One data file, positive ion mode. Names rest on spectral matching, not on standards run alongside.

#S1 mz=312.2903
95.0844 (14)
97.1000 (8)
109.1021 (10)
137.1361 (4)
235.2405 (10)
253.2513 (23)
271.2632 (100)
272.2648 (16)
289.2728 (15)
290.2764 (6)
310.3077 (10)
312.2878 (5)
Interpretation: Composition C19H38NO2+; not identified further. RT = 7.9 min.
Peaks: 95.0844 C7H11+; 97.1000 C7H13+; 109.1021 C8H13+; 235.2405 C17H31+ loss of C2H7NO2; 253.2513 C17H33O+ loss of C2H5NO; 271.2632 C17H35O2+ loss of C2H3N; 312.2878 C19H38NO2+ precursor

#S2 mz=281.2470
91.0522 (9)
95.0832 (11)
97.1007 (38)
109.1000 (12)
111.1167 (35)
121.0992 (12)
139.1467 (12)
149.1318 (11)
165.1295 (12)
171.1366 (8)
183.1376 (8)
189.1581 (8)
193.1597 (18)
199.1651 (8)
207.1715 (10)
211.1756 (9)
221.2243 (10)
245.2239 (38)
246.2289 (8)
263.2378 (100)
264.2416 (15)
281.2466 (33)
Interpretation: Composition C18H33O2+; not identified further. Class: Fatty Acyls. RT = 7.4 min.
Peaks: 97.1007 C7H13+; 109.1000 C8H13+; 111.1167 C8H15+; 139.1467 C10H19+; 149.1318 C11H17+; 171.1366 C10H19O2+; 183.1376 C11H19O2+ loss of C7H14; 193.1597 C13H21O+ loss of C5H12O; 221.2243 C16H29+ loss of C2H4O2; 263.2378 C18H31O+ loss of H2O; 281.2466 C18H33O2+ precursor

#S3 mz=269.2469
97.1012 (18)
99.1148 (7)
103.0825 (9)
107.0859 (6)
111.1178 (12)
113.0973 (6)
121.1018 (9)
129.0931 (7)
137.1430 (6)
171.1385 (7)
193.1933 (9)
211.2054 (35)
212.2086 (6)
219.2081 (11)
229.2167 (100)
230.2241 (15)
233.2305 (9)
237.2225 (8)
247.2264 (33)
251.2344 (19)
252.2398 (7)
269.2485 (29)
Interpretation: Composition C17H33O2+; not identified further. RT = 7.0 min.
Peaks: 97.1012 C7H13+; 107.0859 C8H11+; 111.1178 C8H15+; 121.1018 C9H13+; 171.1385 C10H19O2+ loss of C7H14; 193.1933 C14H25+ loss of C3H8O2; 211.2054 C14H27O+ loss of C3H6O; 229.2167 C14H29O2+ loss of C3H4; 237.2225 C16H29O+ loss of CH4O; 269.2485 C17H33O2+ precursor

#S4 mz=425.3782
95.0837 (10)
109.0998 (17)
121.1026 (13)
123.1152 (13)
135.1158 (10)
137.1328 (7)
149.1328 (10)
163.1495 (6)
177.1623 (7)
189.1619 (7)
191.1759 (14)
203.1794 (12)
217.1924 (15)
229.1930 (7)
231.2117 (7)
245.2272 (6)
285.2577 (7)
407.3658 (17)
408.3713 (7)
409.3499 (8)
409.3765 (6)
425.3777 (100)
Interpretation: Composition C30H49O+; not identified further. RT = 8.8 min.
Peaks: 109.0998 C8H13+; 135.1158 C10H15+; 137.1328 C10H17+; 149.1328 C11H17+; 177.1623 C13H21+; 189.1619 C14H21+; 203.1794 C15H23+; 229.1930 C17H25+; 231.2117 C17H27+; 245.2272 C18H29+; 285.2577 C21H33+; 407.3658 C30H47+ loss of H2O; 425.3777 C30H49O+ precursor

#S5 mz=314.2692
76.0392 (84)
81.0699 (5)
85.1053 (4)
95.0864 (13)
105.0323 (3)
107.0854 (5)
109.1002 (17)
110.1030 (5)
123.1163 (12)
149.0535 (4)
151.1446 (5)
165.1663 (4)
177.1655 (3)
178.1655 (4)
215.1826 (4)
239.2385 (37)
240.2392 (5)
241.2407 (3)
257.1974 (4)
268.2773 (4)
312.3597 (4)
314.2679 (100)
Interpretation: Level 3: C18H35NO3 | [M+H]+ | N-palmitoylglycine or isomer | C(CCC)CCCCCCCCCCCC(=O)NCC(=O)O The spectrum does not place double bonds or branches. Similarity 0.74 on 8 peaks. RT = 6.8 min.
Peaks: 76.0392 C2H6NO2+; 81.0699 C6H9+; 95.0864 C7H11+; 109.1002 C8H13+; 123.1163 C9H15+; 239.2385 C16H31O+ loss of C2H5NO2; 314.2679 C18H36NO3+ precursor

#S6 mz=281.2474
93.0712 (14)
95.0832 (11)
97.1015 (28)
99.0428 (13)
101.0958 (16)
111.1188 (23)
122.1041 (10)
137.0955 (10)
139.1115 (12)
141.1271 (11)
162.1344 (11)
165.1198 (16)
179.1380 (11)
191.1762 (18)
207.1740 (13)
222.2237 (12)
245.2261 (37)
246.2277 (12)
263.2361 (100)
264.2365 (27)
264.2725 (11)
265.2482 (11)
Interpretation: Composition C18H33O2+; not identified further. RT = 7.5 min.
Peaks: 97.1015 C7H13+; 99.0428 C5H7O2+; 101.0958 C6H13O+; 137.0955 C9H13O+; 139.1115 C9H15O+; 141.1271 C9H17O+; 207.1740 C14H23O+ loss of C4H10O; 245.2261 C18H29+ loss of 2 H2O; 263.2361 C18H31O+ loss of H2O

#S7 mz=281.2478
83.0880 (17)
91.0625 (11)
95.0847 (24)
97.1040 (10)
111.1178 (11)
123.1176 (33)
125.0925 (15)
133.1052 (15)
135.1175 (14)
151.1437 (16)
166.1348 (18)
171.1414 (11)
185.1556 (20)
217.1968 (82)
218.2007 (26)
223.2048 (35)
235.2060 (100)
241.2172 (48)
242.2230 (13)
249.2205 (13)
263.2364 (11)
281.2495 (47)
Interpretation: Composition C18H33O2+; not identified further. RT = 6.9 min.
Peaks: 95.0847 C7H11+; 111.1178 C8H15+; 123.1176 C9H15+; 135.1175 C10H15+; 223.2048 C15H27O+ loss of C3H6O; 235.2060 C16H27O+ loss of C2H6O; 241.2172 C15H29O2+ loss of C3H4; 249.2205 C17H29O+ loss of CH4O; 263.2364 C18H31O+ loss of H2O; 281.2495 C18H33O2+ precursor

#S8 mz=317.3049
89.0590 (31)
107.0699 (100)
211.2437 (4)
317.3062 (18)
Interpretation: Likely formula C19H40O3 ([M+H]+, ion C19H41O3+). RT = 7.8 min.
Candidates for C19H40O3 [M+H]+, with the chance of each: 2-(2-pentadecoxyethoxy)ethanol, CCCCCCCCCCCCCCCOCCOCCO, p=50%; 2-[2-(3,7,11-trimethyldodecoxy)ethoxy]ethanol, CC(C)CCCC(C)CCCC(C)CCOCCOCCO, p=4%; not listed, p=46%
Peaks: 107.0699 C4H11O3+; 317.3062 C19H41O3+ precursor

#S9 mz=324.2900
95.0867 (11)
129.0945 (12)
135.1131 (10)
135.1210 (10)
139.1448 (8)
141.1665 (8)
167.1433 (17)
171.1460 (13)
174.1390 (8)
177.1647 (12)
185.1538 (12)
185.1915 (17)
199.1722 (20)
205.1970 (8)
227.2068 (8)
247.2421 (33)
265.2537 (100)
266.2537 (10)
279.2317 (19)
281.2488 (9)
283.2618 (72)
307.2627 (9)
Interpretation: Composition C20H38NO2+; not identified further. RT = 7.8 min.
Peaks: 95.0867 C7H11+; 167.1433 C11H19O+; 177.1647 C13H21+; 185.1538 C11H21O2+; 247.2421 C18H31+ loss of C2H7NO2; 265.2537 C18H33O+ loss of C2H5NO; 279.2317 C18H31O2+ loss of C2H7N; 281.2488 C18H33O2+ loss of C2H5N; 283.2618 C18H35O2+ loss of C2H3N; 307.2627 C20H35O2+ loss of NH3

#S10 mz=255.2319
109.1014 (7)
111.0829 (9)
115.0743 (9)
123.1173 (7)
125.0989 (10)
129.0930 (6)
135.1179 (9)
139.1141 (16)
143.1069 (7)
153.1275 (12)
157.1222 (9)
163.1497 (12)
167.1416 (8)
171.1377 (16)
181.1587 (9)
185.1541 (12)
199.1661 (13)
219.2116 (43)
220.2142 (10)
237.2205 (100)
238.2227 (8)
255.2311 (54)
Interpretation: Composition C16H31O2+; not identified further. RT = 7.1 min.
Peaks: 109.1014 C8H13+; 115.0743 C6H11O2+; 123.1173 C9H15+; 135.1179 C10H15+; 143.1069 C8H15O2+; 153.1275 C10H17O+; 157.1222 C9H17O2+ loss of C7H14; 167.1416 C11H19O+ loss of C5H12O; 171.1377 C10H19O2+ loss of C6H12; 181.1587 C12H21O+ loss of C4H10O; 185.1541 C11H21O2+ loss of C5H10; 219.2116 C16H27+ loss of 2 H2O; 237.2205 C16H29O+ loss of H2O; 255.2311 C16H31O2+ precursor

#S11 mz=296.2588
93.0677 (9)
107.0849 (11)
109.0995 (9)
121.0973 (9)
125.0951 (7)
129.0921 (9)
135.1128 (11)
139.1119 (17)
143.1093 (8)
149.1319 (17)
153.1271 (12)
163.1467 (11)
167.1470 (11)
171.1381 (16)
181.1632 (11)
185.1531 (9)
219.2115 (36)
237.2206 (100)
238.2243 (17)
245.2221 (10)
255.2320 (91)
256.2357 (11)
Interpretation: Composition C18H34NO2+; not identified further. Another ion of the same compound would help confirm this. RT = 7.2 min.
Peaks: 107.0849 C8H11+; 125.0951 C8H13O+; 129.0921 C7H13O2+; 139.1119 C9H15O+; 149.1319 C11H17+; 153.1271 C10H17O+; 163.1467 C12H19+; 171.1381 C10H19O2+; 185.1531 C11H21O2+; 219.2115 C16H27+ loss of C2H7NO2; 237.2206 C16H29O+ loss of C2H5NO; 255.2320 C16H31O2+ loss of C2H3N

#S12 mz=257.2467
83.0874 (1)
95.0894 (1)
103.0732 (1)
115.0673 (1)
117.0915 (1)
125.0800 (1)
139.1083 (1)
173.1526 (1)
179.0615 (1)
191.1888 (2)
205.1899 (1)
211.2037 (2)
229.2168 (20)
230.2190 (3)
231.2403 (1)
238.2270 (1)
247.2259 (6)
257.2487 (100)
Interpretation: Composition C16H33O2+; not identified further. Possibly formed in the source. RT = 8.2 min.
Peaks: 117.0915 C6H13O2+; 173.1526 C10H21O2+ loss of C6H12; 211.2037 C14H27O+ loss of C2H6O; 229.2168 C14H29O2+ loss of C2H4; 257.2487 C16H33O2+ precursor

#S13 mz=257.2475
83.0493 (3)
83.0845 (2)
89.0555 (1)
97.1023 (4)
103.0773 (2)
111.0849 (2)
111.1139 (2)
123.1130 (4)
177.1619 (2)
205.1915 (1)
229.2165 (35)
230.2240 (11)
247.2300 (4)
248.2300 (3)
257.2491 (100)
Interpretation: Composition C16H33O2+; not identified further. Class: Fatty Acyls. Possibly formed in the source. RT = 8.3 min.
Peaks: 83.0493 C5H7O+; 83.0845 C6H11+; 97.1023 C7H13+; 229.2165 C14H29O2+ loss of C2H4; 257.2491 C16H33O2+ precursor

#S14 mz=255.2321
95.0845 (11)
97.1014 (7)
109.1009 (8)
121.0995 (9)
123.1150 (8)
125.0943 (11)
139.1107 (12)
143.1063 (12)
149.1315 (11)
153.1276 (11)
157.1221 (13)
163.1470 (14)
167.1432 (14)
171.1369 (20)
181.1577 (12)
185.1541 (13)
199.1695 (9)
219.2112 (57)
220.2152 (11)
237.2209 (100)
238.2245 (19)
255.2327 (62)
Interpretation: Composition C16H31O2+; not identified further. RT = 7.2 min.
Peaks: 95.0845 C7H11+; 97.1014 C7H13+; 109.1009 C8H13+; 139.1107 C9H15O+; 143.1063 C8H15O2+; 153.1276 C10H17O+; 157.1221 C9H17O2+ loss of C7H14; 167.1432 C11H19O+ loss of C5H12O; 171.1369 C10H19O2+ loss of C6H12; 181.1577 C12H21O+ loss of C4H10O; 185.1541 C11H21O2+ loss of C5H10; 199.1695 C12H23O2+ loss of C4H8; 219.2112 C16H27+ loss of 2 H2O; 237.2209 C16H29O+ loss of H2O; 255.2327 C16H31O2+ precursor

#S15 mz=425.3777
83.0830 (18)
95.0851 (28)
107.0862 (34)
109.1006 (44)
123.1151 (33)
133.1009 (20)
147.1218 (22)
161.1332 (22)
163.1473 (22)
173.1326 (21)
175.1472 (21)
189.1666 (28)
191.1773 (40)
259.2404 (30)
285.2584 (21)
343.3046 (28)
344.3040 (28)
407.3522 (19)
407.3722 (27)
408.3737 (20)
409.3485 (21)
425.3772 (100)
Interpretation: Composition C30H49O+; not identified further. RT = 8.4 min.
Peaks: 95.0851 C7H11+; 107.0862 C8H11+; 109.1006 C8H13+; 133.1009 C10H13+; 161.1332 C12H17+; 163.1473 C12H19+; 173.1326 C13H17+; 175.1472 C13H19+; 259.2404 C19H31+; 285.2584 C21H33+; 409.3485 C29H45O+ loss of CH4; 425.3772 C30H49O+ precursor

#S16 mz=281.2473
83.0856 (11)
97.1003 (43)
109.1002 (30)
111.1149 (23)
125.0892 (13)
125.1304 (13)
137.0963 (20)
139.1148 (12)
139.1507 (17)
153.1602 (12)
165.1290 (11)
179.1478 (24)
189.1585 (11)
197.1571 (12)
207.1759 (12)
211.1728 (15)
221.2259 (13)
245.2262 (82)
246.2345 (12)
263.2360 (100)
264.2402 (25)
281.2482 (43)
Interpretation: Composition C18H33O2+; not identified further. RT = 7.4 min.
Peaks: 83.0856 C6H11+; 97.1003 C7H13+; 109.1002 C8H13+; 137.0963 C9H13O+; 221.2259 C16H29+ loss of C2H4O2; 245.2262 C18H29+ loss of 2 H2O; 263.2360 C18H31O+ loss of H2O; 281.2482 C18H33O2+ precursor

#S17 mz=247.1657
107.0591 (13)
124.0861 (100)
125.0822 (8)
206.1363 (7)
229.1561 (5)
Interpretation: Composition C12H19N6+; not identified further. RT = 8.2 min.
Peaks: 107.0591 C6H7N2+; 124.0861 C6H10N3+; 125.0822 C5H9N4+

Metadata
Species: Homo sapiens
Mass spectrometer: maXis
Preparation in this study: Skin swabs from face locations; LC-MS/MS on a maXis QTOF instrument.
Material: facial skin swab
Treatment: Colgate facial cleanser
Time: day 14, 24 hours after use
Title: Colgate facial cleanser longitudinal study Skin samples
